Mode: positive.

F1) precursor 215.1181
strong (>30%): 187.1230 [C12H15N2+ loss of CO] 160.1122 [C11H14N+ loss of C2HNO] 215.1180 [C13H15N2O+ precursor]
medium (5-30%): 170.0965 [C12H12N+ loss of CH3NO] 91.0548 [C7H7+ loss of C6H8N2O] 197.1075 [C13H13N2+ loss of H2O] 114.0553 70.0658 [C4H8N+ loss of C9H7NO]
weak (<5%): 103.0547 [C8H7+ loss of C5H8N2O] 124.0633
Annotation: Ion formula C13H15N2O+; adduct and structure open. (p = 0.97). RT 1.5 min.

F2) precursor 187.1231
strong (>30%): 160.1122 [C11H14N+ loss of HCN] 187.1232 [C12H15N2+ precursor]
medium (5-30%): 170.0966 [C12H12N+ loss of NH3] 70.0658 [C4H8N+ loss of C8H7N]
weak (<5%): 132.0810 91.0548
Annotation: Ion formula C12H15N2+; adduct and structure open. (p = 1.00). RT 1.5 min.

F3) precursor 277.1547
strong (>30%): 136.0758 [C8H10NO+ loss of C7H11NO2] 107.0495 [C7H7O+ loss of C8H14N2O2] 86.0970 [C5H12N+ loss of C10H9NO3]
medium (5-30%): 171.1129 [C8H15N2O2+ loss of C7H6O] 277.1552 [C15H21N2O3+ precursor] 204.1384 [C13H18NO+ loss of C2H3NO2] 249.1599 [C14H21N2O2+ loss of CO] 114.0916 [C6H12NO+ loss of C9H9NO2] 232.1331 [C14H18NO2+ loss of CH3NO]
weak (<5%): 121.0650 [C8H9O+ loss of C7H12N2O2]
Annotation: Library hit: Cyclo(Tyr-Leu); C15H20N2O3; [M+H]+; CC(C)CC1NC(=O)C(Cc2ccc(O)cc2)NC1=O. Stereochemistry is not determined. Class: Organic acids and derivatives / Carboxylic acids and derivatives. RT 1.5 min.

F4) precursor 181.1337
strong (>30%): 153.1387 [C9H17N2+ loss of CO] 124.1123 [C8H14N+ loss of C2H3NO] 181.1336 [C10H17N2O+ precursor]
medium (5-30%): 114.0553 126.1280 [C8H16N+ loss of C2HNO] 111.0921 [C6H11N2+ loss of C4H6O] 125.0712 [C6H9N2O+ loss of C4H8] 163.1231 [C10H15N2+ loss of H2O] 68.0502 [C4H6N+ loss of C6H11NO] 70.0658 [C4H8N+ loss of C6H9NO]
Annotation: Ion formula C10H17N2O+; adduct and structure open. (p = 1.00). RT 1.5 min.

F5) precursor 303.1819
strong (>30%): 303.1815 [C16H23N4O2+ precursor]
medium (5-30%): 178.1339 [C10H16N3+ loss of C6H7NO2] 70.0658 [C4H8N+] 135.0918 [C8H11N2+ loss of C8H12N2O2] 257.1762 [C15H21N4+ loss of CH2O2] 285.1709 [C16H21N4O+ loss of H2O] 217.2470 189.1029 [C11H13N2O+ loss of C5H10N2O]
weak (<5%): 123.0921 [C7H11N2+ loss of C9H12N2O2] 153.1026 [C8H13N2O+ loss of C8H10N2O]
Annotation: Ion formula C16H23N4O2+; adduct and structure open. (p = 0.99). RT 1.6 min.

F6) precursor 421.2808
strong (>30%): 74.0971 [C4H12N+] 211.1443 [C11H19N2O2+]
medium (5-30%): 75.1004 70.0659 [C4H8N+] 86.0968 [C5H12N+]
weak (<5%): 57.0706 [C4H9+] 278.1567
Annotation: Ion formula C22H37N4O4+; adduct and structure open. Class: Carboxylic acids and derivatives. (p = 0.98). RT 1.7 min.

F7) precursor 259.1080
strong (>30%): 118.0654 [C8H8N+ loss of C6H7NO3]
medium (5-30%): 113.0713 [C5H9N2O+ loss of C9H6O2] 259.1077 [C14H15N2O3+ precursor] 146.0602 [C9H8NO+ loss of C5H7NO2] 86.0606 [C4H8NO+ loss of C10H7NO2] 91.0548 [C7H7+ loss of C7H8N2O3] 241.0973 [C14H13N2O2+ loss of H2O] 231.1129 [C13H15N2O2+ loss of CO] 114.0553 [C5H8NO2+ loss of C9H7NO]
weak (<5%): 213.1024 [C13H13N2O+ loss of CH2O2]
Annotation: Ion formula C14H15N2O3+; adduct and structure open. (p = 1.00). RT 1.7 min.

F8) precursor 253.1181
strong (>30%): 86.0970 [C5H12N+ loss of C7H5NO4] 156.1020 [C8H14NO2+ loss of C4H3NO2]
medium (5-30%): 144.0446 [C9H6NO+ loss of C3H11NO3] 110.0605 [C6H8NO+ loss of C6H9NO3] 128.1071 [C7H14NO+ loss of C5H3NO3] 69.0705 [C5H9+ loss of C7H8N2O4] 136.0393 [C7H6NO2+ loss of C5H11NO2] 225.1017 88.0397 [C3H6NO2+ loss of C9H11NO2] 70.0659 [C4H8N+ loss of C8H9NO4]
Annotation: Ion formula C12H17N2O4+; adduct and structure open. Class: Carboxylic acids and derivatives. (p = 0.98). RT 1.8 min.

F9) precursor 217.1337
strong (>30%): 172.1121 [C12H14N+ loss of CH3NO] 70.0658 [C4H8N+ loss of C9H9NO] 217.1336 [C13H17N2O+ precursor]
medium (5-30%): 120.0811 [C8H10N+ loss of C5H7NO] 105.0703 [C8H9+ loss of C5H8N2O] 148.0759 [C9H10NO+ loss of C4H7N]
weak (<5%): 189.1389 [C12H17N2+ loss of CO] 199.0867 82.0657 [C5H8N+ loss of C8H9NO] 106.0655
Annotation: Ion formula C13H17N2O+; adduct and structure open. Possibly formed in the source. (p = 1.00). RT 1.8 min.

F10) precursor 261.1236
strong (>30%): 120.0810 [C8H10N+ loss of C6H7NO3] 215.1181 [C13H15N2O+ loss of CH2O2] 187.1231 [C12H15N2+ loss of C2H2O3] 136.0759 [C8H10NO+ loss of C6H7NO2] 70.0658 [C4H8N+ loss of C10H9NO3]
medium (5-30%): 261.1237 [C14H17N2O3+ precursor] 243.1130 [C14H15N2O2+ loss of H2O] 107.0495 [C7H7O+ loss of C7H10N2O2] 160.1122 [C11H14N+ loss of C3H3NO3] 188.1071 [C12H14NO+ loss of C2H3NO2]
Annotation: Ion C14H17N2O3+, likely [M+H]+ of C14H16N2O3; structure open. Class: Carboxylic acids and derivatives. (p = 0.96). RT 1.8 min.
Structure candidates for C14H16N2O3 [M+H]+, most likely first: cyclo(-L-Phe-D-6-Hyp), O=C1C(Cc2ccccc2)N=C(O)C2(O)CCCN12 (18%); cyclo(Phe-4-Hyp), O=C1C(Cc2ccccc2)N=C(O)C2CC(O)CN12 (13%); cyclo(tyrosyl-prolyl), O=C1NC(Cc2ccc(O)cc2)C(=O)N2CCCC12 (13%); O=C1NC(Cc2ccccc2)C(=O)N2CCC(O)C12 (5%); 3S-hydroxylcyclo(S-Pro-S-Phe), O=C1NC(Cc2ccccc2)C(=O)N2C(O)CCC12 (4%); something else (47%)

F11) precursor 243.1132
strong (>30%): 187.1231 [C12H15N2+ loss of C2O2] 215.1181 [C13H15N2O+ loss of CO] 152.0582 [C7H8N2O2+•] 160.1122 [C11H14N+ loss of C3HNO2]
medium (5-30%): 243.1130 [C14H15N2O2+ precursor] 170.0966 [C12H12N+ loss of C2H3NO2] 91.0548 [C7H7+ loss of C7H8N2O2] 151.0504 [C7H7N2O2+ loss of C7H8] 197.1074 [C13H13N2+ loss of CH2O2]
weak (<5%): 114.0553 [C5H8NO2+ loss of C9H7N]
Annotation: Ion formula C14H15N2O2+; adduct and structure open. (p = 1.00). RT 1.8 min.

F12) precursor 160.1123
strong (>30%): 160.1122 [C11H14N+ precursor]
medium (5-30%): 132.0810 [C9H10N+ loss of C2H4] 113.9640
weak (<5%): 131.9745 117.0702 [C9H9+ loss of C2H5N] 72.9378 118.0655 [C8H8N+ loss of C3H6] 115.0545 [C9H7+ loss of C2H7N] 90.9482 56.9430
Annotation: Ion formula C11H14N+; adduct and structure open. (p = 0.98). RT 1.8 min.

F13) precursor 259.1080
strong (>30%): 118.0654 [C8H8N+ loss of C6H7NO3]
medium (5-30%): 86.0606 [C4H8NO+ loss of C10H7NO2] 259.1078 [C14H15N2O3+ precursor] 146.0602 [C9H8NO+ loss of C5H7NO2] 231.1130 [C13H15N2O2+ loss of CO]
weak (<5%): 91.0548 241.0972 113.0713 164.0707
Annotation: Ion C14H15N2O3+, likely [M+H]+ of C14H14N2O3; structure open. (p = 0.74). RT 1.9 min.
Structure candidates for C14H14N2O3 [M+H]+, most likely first: O=C1C(=Cc2ccccc2)NC(=O)C2(O)CCCN12 (44%); something else (56%)

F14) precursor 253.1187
strong (>30%): 86.0970 [C5H12N+ loss of C7H5NO4] 156.1021 [C8H14NO2+ loss of C4H3NO2]
medium (5-30%): 128.1073 [C7H14NO+ loss of C5H3NO3] 69.0706 [C5H9+ loss of C7H8N2O4] 88.0399 [C3H6NO2+ loss of C9H11NO2] 183.1133 [C9H15N2O2+ loss of C3H2O2]
weak (<5%): 70.0658 138.0915 110.0967 100.0397
Annotation: Ion formula C12H17N2O4+; adduct and structure open. (p = 0.98). RT 1.9 min.

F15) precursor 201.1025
strong (>30%): 183.0919 [C12H11N2+ loss of H2O] 91.0548 [C7H7+ loss of C5H6N2O] 201.1028 [C12H13N2O+ precursor]
medium (5-30%): 115.0546 [C9H7+ loss of C3H6N2O]
weak (<5%): 155.9748 156.0809 105.0705 177.9568 105.0340 123.0557
Annotation: Ion C12H13N2O+, likely [M+H]+ of C12H12N2O; structure open. (p = 0.96). RT 1.9 min.
Structure candidates for C12H12N2O [M+H]+, most likely first: 1-(1H-imidazol-5-yl)-3-phenylpropan-1-one, O=C(CCc1ccccc1)c1cnc[nH]1 (18%); something else (82%)

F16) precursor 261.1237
strong (>30%): 136.0758 [C8H10NO+ tyrosine immonium] 70.0658 [C4H8N+ pyrrolinium (proline/pyrrolidine immonium)] 261.1245 [C14H17N2O3+ precursor] 107.0495 [C7H7O+ hydroxybenzyl]
medium (5-30%): 98.0605 [C5H8NO+ loss of C9H9NO2] 120.0811 155.0816 [C7H11N2O2+ (*C1N=C(O)C2CCCN2C1=O)] 158.0602 215.1180 154.0737
Annotation: Putatively cyclo(tyrosyl-prolyl) (C14H16N2O3, [M+H]+): O=C1C(Cc2ccc(O)cc2)N=C(O)C2CCCN12. RT 1.9 min.

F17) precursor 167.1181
strong (>30%): 167.1180 [C9H15N2O+ precursor]
medium (5-30%): 138.0789 [C7H10N2O+•] 139.1232 [C8H15N2+ loss of CO] 97.0766 [C5H9N2+ loss of C4H6O] 70.0658 [C4H8N+ loss of C5H7NO] 139.0867 [C7H11N2O+ loss of C2H4] 152.0946 [C8H12N2O+•] 83.0610 [C4H7N2+ loss of C5H8O] 84.9603
weak (<5%): 111.0557 [C5H7N2O+ loss of C4H8]
Annotation: Ion C9H15N2O+, likely [M+H]+ of C9H14N2O; structure open. (p = 0.91). RT 2.0 min.
Structure candidates for C9H14N2O [M+H]+, most likely first: CCC(C)c1nccnc1OC (25%); CCC(C)c1cnc(C)c(O)n1 (in silico) (3%); CCC(C)c1ncc(C)[nH]c1=O (in silico) (3%); something else (69%)

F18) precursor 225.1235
strong (>30%): 197.1286 [C10H17N2O2+ loss of CO] 129.0661 [C5H9N2O2+ loss of C6H8O] 169.1337 [C9H17N2O+ loss of C2O2] 86.0606 [C4H8NO+ loss of C7H9NO2] 69.0706 [C5H9+ loss of C6H8N2O3]
medium (5-30%): 97.0653 [C6H9O+ loss of C5H8N2O2] 141.1024 [C7H13N2O+ loss of C4H4O2] 96.0813 [C6H10N+ loss of C5H7NO3] 181.1336 [C10H17N2O+ loss of CO2] 86.0970 [C5H12N+ loss of C6H5NO3]
Annotation: Ion formula C11H17N2O3+; adduct and structure open. (p = 1.00). RT 2.0 min.

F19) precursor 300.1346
strong (>30%): 300.1353 [C16H18N3O3+ precursor] 264.1133 [C16H14N3O+ loss of 2 H2O] 222.1027 [C14H12N3+ loss of C2H6O3] 282.1239 [C16H16N3O2+ loss of H2O] 236.1185 [C15H14N3+ loss of CH2O2 + H2O]
medium (5-30%): 252.1133 [C15H14N3O+ loss of CH4O2] 210.1030 [C13H12N3+ loss of C3H6O3] 209.0940 238.0986 [C14H12N3O+ loss of C2H6O2] 234.1029 [C15H12N3+ loss of CH6O3]
Annotation: Ion C16H18N3O3+, likely [M+H]+ of C16H17N3O3; structure open. (p = 0.96). RT 2.0 min.

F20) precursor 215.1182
strong (>30%): 187.1231 [C12H15N2+ loss of CO] 215.1183 [C13H15N2O+ precursor]
medium (5-30%): 160.1123 [C11H14N+ loss of C2HNO] 130.0653 [C9H8N+ loss of C4H7NO] 170.0966 [C12H12N+ loss of CH3NO] 70.0658 [C4H8N+ loss of C9H7NO] 91.0547 [C7H7+ loss of C6H8N2O] 188.0706
weak (<5%): 151.0863 [C8H11N2O+ loss of C5H4] 170.0793
Annotation: Ion formula C13H15N2O+; adduct and structure open. (p = 0.99). RT 2.1 min.

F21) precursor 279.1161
strong (>30%): 231.1131 [C13H15N2O2+ loss of CH4S]
medium (5-30%): 175.0870 [C10H11N2O+ loss of C4H8OS] 203.1181 [C12H15N2O+ loss of C2H4OS] 91.0548 [C7H7+ loss of C7H12N2O2S] 186.0917 [C12H12NO+ loss of C2H7NOS] 130.0654 [C9H8N+ loss of C5H11NO2S] 180.0536 120.0812 [C8H10N+ loss of C6H9NO2S] 219.8007 84.0449 [C4H6NO+ loss of C10H13NOS]
Annotation: Ion C14H19N2O2S+, likely [M+H]+ of C14H18N2O2S; structure open. Class: Carboxylic acids and derivatives. (p = 0.98). RT 2.1 min.
Structure candidates for C14H18N2O2S [M+H]+, most likely first: 3-benzyl-6-(2-methylsulfanylethyl)piperazine-2,5-dione, CSCCC1NC(=O)C(Cc2ccccc2)NC1=O (in silico) (21%); something else (79%)

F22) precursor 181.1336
strong (>30%): 153.1387 [C9H17N2+ loss of CO] 181.1338 [C10H17N2O+ precursor] 96.0813 [C6H10N+ loss of C4H7NO]
medium (5-30%): 86.0606 [C4H8NO+ loss of C6H9N] 98.0968 [C6H12N+ loss of C4H5NO] 164.1070 [C10H14NO+ loss of NH3] 70.0658 [C4H8N+ loss of C6H9NO] 79.0548 [C6H7+ loss of C4H10N2O] 125.0712 [C6H9N2O+ loss of C4H8] 68.0501 [C4H6N+ loss of C6H11NO]
Annotation: Ion formula C10H17N2O+; adduct and structure open. Class: Carboxylic acids and derivatives. (p = 1.00). RT 2.1 min.

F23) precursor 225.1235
strong (>30%): 197.1285 [C10H17N2O2+ loss of CO] 86.0606 [C4H8NO+ loss of C7H9NO2] 169.1336 [C9H17N2O+ loss of C2O2]
medium (5-30%): 141.0659 [C6H9N2O2+ loss of C5H8O] 86.0970 [C5H12N+ loss of C6H5NO3] 97.0652 [C6H9O+ loss of C5H8N2O2] 141.1022 [C7H13N2O+ loss of C4H4O2] 181.1336 [C10H17N2O+ loss of CO2] 96.0812 [C6H10N+ loss of C5H7NO3] 129.0660 [C5H9N2O2+ loss of C6H8O]
Annotation: Ion formula C11H17N2O3+; adduct and structure open. (p = 1.00). RT 2.1 min.

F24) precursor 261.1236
strong (>30%): 136.0758 [C8H10NO+ tyrosine immonium] 70.0658 [C4H8N+ pyrrolinium (proline/pyrrolidine immonium)] 261.1239 [C14H17N2O3+ precursor]
medium (5-30%): 107.0495 [C7H7O+ hydroxybenzyl] 98.0605 [C5H8NO+ loss of C9H9NO2] 155.0816 [C7H11N2O2+ (*C1N=C(O)C2CCCN2C1=O)] 120.0810 194.0107 215.1180 154.0737
Annotation: [M+H]+, C14H16N2O3, O=C1C(Cc2ccc(O)cc2)N=C(O)C2CCCN12, cyclo(tyrosyl-prolyl) [level 2]. Belongs to Organic acids and derivatives > Carboxylic acids and derivatives. RT 2.1 min.

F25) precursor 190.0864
strong (>30%): 117.0702 [C9H9+ loss of C2H3NO2] 145.0649 [C10H9O+ loss of CH3NO] 173.0599 [C11H9O2+ loss of NH3]
medium (5-30%): 190.0864 [C11H12NO2+ precursor] 144.0809 [C10H10N+ loss of CH2O2] 172.0757 [C11H10NO+ loss of H2O] 129.0701 [C10H9+ loss of CH3NO2]
weak (<5%): 154.0652 91.0548 115.0545
Annotation: Ion C11H12NO2+, likely [M+H]+ of C11H11NO2; structure open. (p = 0.76). RT 2.1 min.

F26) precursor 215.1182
strong (>30%): 187.1231 [C12H15N2+ loss of CO] 215.1180 [C13H15N2O+ precursor]
medium (5-30%): 70.0658 [C4H8N+ loss of C9H7NO] 144.0445 [C9H6NO+ loss of C4H9N] 160.1123 [C11H14N+ loss of C2HNO] 170.0965 [C12H12N+ loss of CH3NO] 105.0700 [C8H9+ loss of C5H6N2O] 91.0547 [C7H7+ loss of C6H8N2O]
weak (<5%): 197.0714 118.0651
Annotation: Ion formula C13H15N2O+; adduct and structure open. (p = 0.99). RT 2.2 min.

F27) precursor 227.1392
strong (>30%): 86.0970 [C5H12N+ loss of C6H7NO3] 114.0553 [C5H8NO2+ loss of C6H11NO] 182.1177 [C10H16NO2+ loss of CH3NO] 86.0606 [C4H8NO+ loss of C7H11NO2]
medium (5-30%): 69.0705 [C5H9+ loss of C6H10N2O3] 114.0916 [C6H12NO+ loss of C5H7NO2] 100.1126 [C6H14N+ loss of C5H5NO3] 209.0712 182.1536 154.1590
Annotation: Ion C11H19N2O3+, likely [M+H]+ of C11H18N2O3; structure open. Class: Carboxylic acids and derivatives. (p = 0.82). RT 2.2 min.
Structure candidates for C11H18N2O3 [M+H]+, most likely first: cyclo(L-Leu-L-4-Hyp), CC(C)CC1NC(=O)C2CC(O)CN2C1=O (15%); CC(C)CC1NC(=O)C2C(O)CCN2C1=O (11%); CCC(C)C1NC(=O)C2CC(O)CN2C1=O (6%); CCC(C)C1NC(=O)C2C(O)CCN2C1=O (4%); CC(C)CC1N=C(O)C2CCC(O)N2C1=O (3%); something else (61%)

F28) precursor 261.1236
strong (>30%): 136.0758 [C8H10NO+ tyrosine immonium] 70.0658 [C4H8N+ pyrrolinium (proline/pyrrolidine immonium)] 261.1253 [C14H17N2O3+ precursor] 107.0496 [C7H7O+ hydroxybenzyl]
medium (5-30%): 98.0605 [C5H8NO+ loss of C9H9NO2] 155.0817 [C7H11N2O2+ (*C1N=C(O)C2CCCN2C1=O)] 120.0810 154.0740 147.0437 [C9H7O2+ loss of C5H10N2O] 215.1178
Annotation: [M+H]+, C14H16N2O3, O=C1C(Cc2ccc(O)cc2)N=C(O)C2CCCN12, cyclo(tyrosyl-prolyl) [level 2]. (Carboxylic acids and derivatives). RT 2.2 min.

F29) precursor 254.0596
strong (>30%): 156.0115 [C6H6NO2S+ loss of C4H6N2O] 108.0448 [C6H6NO+ loss of C4H6N2O2S]
medium (5-30%): 254.0596 [C10H12N3O3S+ precursor] 99.0558 [C4H7N2O+ loss of C6H5NO2S] 93.0579 [C6H7N+•] 237.1264 160.0869 [C9H10N3+ loss of CH2O3S] 92.0500 [C6H6N+ loss of C4H6N2O3S] 68.0501 [C4H6N+ loss of C6H6N2O3S] 188.0819 [C10H10N3O+ loss of H2O2S]
Annotation: Ion C10H12N3O3S+, likely [M+H]+ of C10H11N3O3S; structure open. Class: Benzene and substituted derivatives. (p = 0.99). RT 2.2 min.

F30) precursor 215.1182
strong (>30%): 187.1231 [C12H15N2+ loss of CO] 215.1183 [C13H15N2O+ precursor]
medium (5-30%): 160.1121 [C11H14N+ loss of C2HNO] 170.0966 [C12H12N+ loss of CH3NO] 70.0658 [C4H8N+ loss of C9H7NO] 197.0699
weak (<5%): 91.0549 [C7H7+ loss of C6H8N2O] 74.0969 159.0926 86.0971
Annotation: Ion formula C13H15N2O+; adduct and structure open. Possibly formed in the source. (p = 0.99). RT 2.3 min.

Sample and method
Organism: Bacillus subtilis
Treatment: sulfadimethoxine
Project: ChemProp2-Xenobiotic Metabolism
Tags: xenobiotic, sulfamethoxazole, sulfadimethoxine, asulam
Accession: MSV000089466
